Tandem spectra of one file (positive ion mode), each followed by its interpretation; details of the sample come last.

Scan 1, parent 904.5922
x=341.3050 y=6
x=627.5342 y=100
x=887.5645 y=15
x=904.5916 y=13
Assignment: Likely formula C47H83O13P ([M+NH4]+, ion C47H87NO13P+). Estimated probability 0.99. Retention time: 5.9 min.
Assigned peaks: 341.3050: C21H41O3+ | 627.5342: C41H71O4+ | 887.5645: C47H84O13P+ loss of NH3 | 904.5916: C47H87NO13P+ (precursor)

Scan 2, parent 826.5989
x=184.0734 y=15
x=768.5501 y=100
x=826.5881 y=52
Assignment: No annotation. Retention time: 6.1 min.

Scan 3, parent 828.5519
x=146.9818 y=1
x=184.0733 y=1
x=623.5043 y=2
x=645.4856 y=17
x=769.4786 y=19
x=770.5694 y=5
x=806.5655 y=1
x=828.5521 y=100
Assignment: Likely formula C46H80NO8P ([M+Na]+, ion C46H80NNaO8P+). Likely class: Glycerophospholipids. Estimated probability 0.92. Retention time: 6.2 min.
Assigned peaks: 769.4786: C43H71NaO8P+ loss of C3H9N | 828.5521: C46H80NNaO8P+ (precursor)

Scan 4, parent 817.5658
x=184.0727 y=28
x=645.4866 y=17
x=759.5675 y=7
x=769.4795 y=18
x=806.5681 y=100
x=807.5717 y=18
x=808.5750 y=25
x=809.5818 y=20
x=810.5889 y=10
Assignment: Unassigned. Retention time: 6.3 min.

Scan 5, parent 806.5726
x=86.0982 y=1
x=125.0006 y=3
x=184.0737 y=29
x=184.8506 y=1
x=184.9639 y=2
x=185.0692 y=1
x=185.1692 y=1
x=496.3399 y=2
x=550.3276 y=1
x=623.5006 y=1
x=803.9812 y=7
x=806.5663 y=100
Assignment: phosphatidylcholine; PC 38:6; C46H80NO8P; [M+H]+. Co-elutes with scan 4, which gives this ion as a fragment: possibly formed in the source. Retention time: 6.3 min.
Assigned peaks: 125.0006: C2H6O4P+ | 184.0737: C5H15NO4P+ | 806.5663: C46H81NO8P+ (precursor)

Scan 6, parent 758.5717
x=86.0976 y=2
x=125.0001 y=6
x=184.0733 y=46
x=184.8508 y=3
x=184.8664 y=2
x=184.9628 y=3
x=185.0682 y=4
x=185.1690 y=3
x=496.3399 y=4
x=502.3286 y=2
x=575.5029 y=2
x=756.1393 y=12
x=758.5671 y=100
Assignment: Lipid: PC 34:2 (C42H80NO8P, [M+H]+). Retention time: 6.3 min.
Assigned peaks: 86.0976: C5H12N+ | 125.0001: C2H6O4P+ | 184.0733: C5H15NO4P+ | 496.3399: C24H51NO7P+ | 502.3286: C26H49NO6P+ | 575.5029: C37H67O4+ | 758.5671: C42H81NO8P+ (precursor)

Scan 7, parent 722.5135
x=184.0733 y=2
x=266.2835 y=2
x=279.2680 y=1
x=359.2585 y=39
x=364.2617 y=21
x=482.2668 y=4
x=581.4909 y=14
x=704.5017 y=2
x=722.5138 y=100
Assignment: Likely formula C41H72NO7P ([M+H]+, ion C41H73NO7P+). Estimated probability 1.00. Retention time: 6.4 min.
Assigned peaks: 184.0733: C5H15NO4P+ | 266.2835: C18H36N+ | 359.2585: C23H35O3+ | 482.2668: C25H41NO6P+ | 704.5017: C41H71NO6P+ loss of H2O | 722.5138: C41H73NO7P+ (precursor)

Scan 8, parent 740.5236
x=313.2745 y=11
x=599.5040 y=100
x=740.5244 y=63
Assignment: The ion is C41H75NO8P+. Likely class: Glycerophospholipids. Estimated probability 1.00. Retention time: 6.5 min.
Assigned peaks: 313.2745: C19H37O3+ | 599.5040: C39H67O4+ | 740.5244: C41H75NO8P+ (precursor)

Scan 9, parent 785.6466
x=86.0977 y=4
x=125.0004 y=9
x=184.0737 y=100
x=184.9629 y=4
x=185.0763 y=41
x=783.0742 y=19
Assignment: Not annotated. Retention time: 6.6 min.

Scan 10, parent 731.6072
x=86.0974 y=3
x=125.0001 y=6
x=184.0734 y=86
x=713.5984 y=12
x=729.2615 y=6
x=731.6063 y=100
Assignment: SM 36:1;O2, C41H83N2O6P, [M+H]+; sphingomyelin by its class-specific fragments. Retention time: 6.6 min.
Assigned peaks: 125.0001: C2H6O4P+ | 184.0734: C5H15NO4P+ | 713.5984: C41H82N2O5P+ loss of H2O | 731.6063: C41H84N2O6P+ (precursor)

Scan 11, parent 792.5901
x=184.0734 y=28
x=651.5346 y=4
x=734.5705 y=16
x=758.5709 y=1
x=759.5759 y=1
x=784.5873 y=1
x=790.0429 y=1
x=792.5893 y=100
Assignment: [M+H]+ of PC O-38:6, C46H82NO7P (rule-based lipid annotation). Retention time: 6.7 min.
Assigned peaks: 184.0734: C5H15NO4P+ | 792.5893: C46H83NO7P+ (precursor)

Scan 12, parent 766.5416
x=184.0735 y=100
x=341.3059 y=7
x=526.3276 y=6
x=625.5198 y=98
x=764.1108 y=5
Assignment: The ion is C43H77NO8P+. Estimated probability 1.00. Retention time: 6.8 min.
Assigned peaks: 184.0735: C5H15NO4P+ | 341.3059: C21H41O3+ | 526.3276: C28H49NO6P+ | 625.5198: C41H69O4+

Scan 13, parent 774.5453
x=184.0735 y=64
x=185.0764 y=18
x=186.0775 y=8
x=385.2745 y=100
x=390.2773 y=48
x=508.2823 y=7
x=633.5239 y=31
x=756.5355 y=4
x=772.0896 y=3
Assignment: The ion is C45H77NO7P+. Estimated probability 1.00. Retention time: 6.8 min.
Assigned peaks: 184.0735: C5H15NO4P+ | 508.2823: C27H43NO6P+

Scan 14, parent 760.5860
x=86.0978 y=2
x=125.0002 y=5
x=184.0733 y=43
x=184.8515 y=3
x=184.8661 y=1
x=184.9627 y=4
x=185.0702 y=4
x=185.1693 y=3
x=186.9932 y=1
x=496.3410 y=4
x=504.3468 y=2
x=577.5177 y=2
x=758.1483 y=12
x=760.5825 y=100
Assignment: Fragments are those of a phosphatidylcholine. Mass fits PC 34:1, C42H82NO8P, as [M+H]+. Sum composition; the individual chains are not resolved. Retention time: 6.8 min.
Assigned peaks: 125.0002: C2H6O4P+ | 184.0733: C5H15NO4P+ | 496.3410: C24H51NO7P+ | 577.5177: C37H69O4+ | 760.5825: C42H83NO8P+ (precursor)

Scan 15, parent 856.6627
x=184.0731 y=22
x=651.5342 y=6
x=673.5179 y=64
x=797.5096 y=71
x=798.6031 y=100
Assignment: No annotation. Retention time: 6.8 min.

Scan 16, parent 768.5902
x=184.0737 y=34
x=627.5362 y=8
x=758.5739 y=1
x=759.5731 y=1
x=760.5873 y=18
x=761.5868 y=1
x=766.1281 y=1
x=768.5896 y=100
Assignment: [M+H]+ of PC O-36:4, C44H82NO7P (rule-based lipid annotation). Retention time: 6.9 min.
Assigned peaks: 184.0737: C5H15NO4P+ | 627.5362: C41H71O4+ | 768.5896: C44H83NO7P+ (precursor)

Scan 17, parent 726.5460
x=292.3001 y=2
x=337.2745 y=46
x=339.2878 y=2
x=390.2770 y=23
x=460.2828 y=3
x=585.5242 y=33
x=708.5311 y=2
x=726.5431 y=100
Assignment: Lipid PE O-36:4 (C41H76NO7P, [M+H]+); chains and positions are not fixed. Estimated probability 0.99. Retention time: 6.9 min.
Assigned peaks: 337.2745: C21H37O3+ | 339.2878: C21H39O3+ | 390.2770: C20H41NO4P+ | 460.2828: C23H43NO6P+ | 585.5242: C39H69O3+ | 726.5431: C41H77NO7P+ (precursor)

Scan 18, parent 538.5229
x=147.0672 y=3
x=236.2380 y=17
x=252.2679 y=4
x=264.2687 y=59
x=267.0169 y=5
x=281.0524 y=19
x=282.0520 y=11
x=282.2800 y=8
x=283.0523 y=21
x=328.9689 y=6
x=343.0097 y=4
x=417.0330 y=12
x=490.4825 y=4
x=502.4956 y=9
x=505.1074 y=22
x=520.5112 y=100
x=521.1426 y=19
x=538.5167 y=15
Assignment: Fragments are those of a ceramide. Mass fits Cer 18:1;O2/16:0, C34H67NO3, as [M+H]+. Retention time: 7.0 min.
Assigned peaks: 236.2380: C16H30N+ | 252.2679: C17H34N+ | 264.2687: C18H34N+ | 282.2800: C18H36NO+ | 502.4956: C34H64NO+ loss of 2 H2O | 520.5112: C34H66NO2+ loss of H2O | 538.5167: C34H68NO3+ (precursor)

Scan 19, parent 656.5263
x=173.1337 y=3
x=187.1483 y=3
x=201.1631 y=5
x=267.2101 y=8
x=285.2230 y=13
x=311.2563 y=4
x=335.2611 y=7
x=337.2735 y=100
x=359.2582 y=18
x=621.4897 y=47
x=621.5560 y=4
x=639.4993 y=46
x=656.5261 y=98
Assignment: [M+NH4]+ of DG 18:2_20:5, C41H66O5 (rule-based lipid annotation). Retention time: 7.0 min.
Assigned peaks: 201.1631: C15H21+ | 267.2101: C20H27+ | 285.2230: C20H29O+ | 337.2735: C21H37O3+ | 359.2582: C23H35O3+ | 621.4897: C41H65O4+ loss of H2O + NH3 | 639.4993: C41H67O5+ loss of NH3 | 656.5261: C41H70NO5+ (precursor)

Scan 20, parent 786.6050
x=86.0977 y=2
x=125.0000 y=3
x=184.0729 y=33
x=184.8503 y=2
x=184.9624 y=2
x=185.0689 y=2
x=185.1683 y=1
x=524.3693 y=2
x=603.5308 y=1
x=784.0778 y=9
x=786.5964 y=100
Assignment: [M+H]+ of PC 36:2, C44H84NO8P (rule-based lipid annotation). Retention time: 7.0 min.
Assigned peaks: 125.0000: C2H6O4P+ | 184.0729: C5H15NO4P+ | 524.3693: C26H55NO7P+ | 786.5964: C44H85NO8P+ (precursor)

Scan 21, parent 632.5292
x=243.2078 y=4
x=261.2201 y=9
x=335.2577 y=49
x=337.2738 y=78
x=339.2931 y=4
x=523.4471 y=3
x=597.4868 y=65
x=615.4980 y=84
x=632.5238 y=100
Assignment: Lipid: DG 18:2_18:3 (C39H66O5, [M+NH4]+). Double-bond positions are not determined. Retention time: 7.0 min.
Assigned peaks: 261.2201: C18H29O+ | 335.2577: C21H35O3+ | 337.2738: C21H37O3+ | 597.4868: C39H65O4+ loss of H2O + NH3 | 615.4980: C39H67O5+ loss of NH3 | 632.5238: C39H70NO5+ (precursor)

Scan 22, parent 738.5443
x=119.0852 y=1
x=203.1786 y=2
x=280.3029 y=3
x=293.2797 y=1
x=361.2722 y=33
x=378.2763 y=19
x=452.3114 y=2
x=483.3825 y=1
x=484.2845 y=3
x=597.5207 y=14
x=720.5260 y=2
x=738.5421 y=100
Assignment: Likely formula C42H76NO7P ([M+H]+, ion C42H77NO7P+). Likely class: Glycerophospholipids. Estimated probability 0.99. Retention time: 7.0 min.
Assigned peaks: 203.1786: C15H23+ | 361.2722: C23H37O3+ | 378.2763: C19H41NO4P+ | 452.3114: C22H47NO6P+ | 484.2845: C25H43NO6P+ | 738.5421: C42H77NO7P+ (precursor)

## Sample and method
Source: Homo sapiens
This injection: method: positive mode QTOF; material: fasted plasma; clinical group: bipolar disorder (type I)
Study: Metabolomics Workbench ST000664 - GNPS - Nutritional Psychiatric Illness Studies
